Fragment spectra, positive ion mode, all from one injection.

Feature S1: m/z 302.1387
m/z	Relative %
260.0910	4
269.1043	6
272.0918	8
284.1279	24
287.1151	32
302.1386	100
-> C17H20NO4+; most likely C17H19NO4 as [M+H]+. No structure assigned. Class: Quinolines and derivatives. Observed at 6.2 min.
Possible structures for C17H19NO4 [M+H]+ (probability): 5,8,9-trimethoxy-2,2-dimethyl-2h-pyrano[2,3-b]quinoline, COc1ccc2c(OC)c3c(nc2c1OC)OC(C)(C)C=C3, p=20% | oricin, COc1cc2c3c(c(=O)n(C)c2cc1OC)C=CC(C)(C)O3, p=16% | Veprisine, COc1ccc2c3c(c(=O)n(C)c2c1OC)C=CC(C)(C)O3, p=13% | C=C(C)C1Cc2c(n(C)c3c(OC)cc(OC)cc3c2=O)O1, p=10% | C=C(C)C1Cc2c(nc3c(OC)c(OC)ccc3c2OC)O1, p=8% | not listed, p=33%
Peak assignments: 302.1386: precursor | 287.1151: C16H17NO4+• | 284.1279: C17H18NO3+ loss of H2O | 272.0918: C15H14NO4+ loss of C2H6 | 269.1043: C16H15NO3+• | 260.0910: C14H14NO4+ loss of C3H6

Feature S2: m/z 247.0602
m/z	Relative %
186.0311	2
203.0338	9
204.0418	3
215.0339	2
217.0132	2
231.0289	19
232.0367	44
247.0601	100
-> C13H11O5+; most likely C13H10O5 as [M+H]+. No structure assigned. Observed at 6.0 min.
Possible structures for C13H10O5 [M+H]+ (probability): Khellol, COc1c2ccoc2cc2oc(CO)cc(=O)c12, p=19% | 5,6-dimethoxyfuro[2,3-h]chromen-2-one, COc1c(OC)c2occc2c2oc(=O)ccc12, p=7% | not listed, p=74%
Peak assignments: 247.0601: precursor | 232.0367: C12H8O5+• | 231.0289: C12H7O5+ loss of CH4 | 215.0339: C12H7O4+ loss of CH4O | 203.0338: C11H7O4+ loss of C2H4O

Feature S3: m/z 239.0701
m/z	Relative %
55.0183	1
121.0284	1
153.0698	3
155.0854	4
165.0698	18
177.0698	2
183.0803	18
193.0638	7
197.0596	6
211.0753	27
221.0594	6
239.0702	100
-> Composition C15H11O3+; not identified further. Observed at 6.2 min.
Peak assignments: 239.0702: precursor | 221.0594: C15H9O2+ loss of H2O | 211.0753: C14H11O2+ loss of CO | 197.0596: C13H9O2+ loss of C2H2O | 183.0803: C13H11O+ loss of C2O2 | 177.0698: C14H9+ loss of CH2O3 | 165.0698: C13H9+ loss of C2H2O3 | 155.0854: C12H11+ loss of C3O3 | 153.0698: C12H9+ loss of C3H2O3 | 121.0284: C7H5O2+ | 55.0183: C3H3O+

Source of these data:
Acquired on: Q Exactive
Preparation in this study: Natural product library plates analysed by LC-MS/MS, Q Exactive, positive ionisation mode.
Study design: A library of natural product samples arranged in multi-well plates was profiled by LC-MS/MS in positive mode on a Q Exactive for GNPS spectral library building. No treatment comparison is designed.
Method: Q Exactive, positive mode
Material: natural product library plate
Dataset: NIH NPAC ACONN Natural Products - Q-Exactive - Positive
Keywords: Natural Products
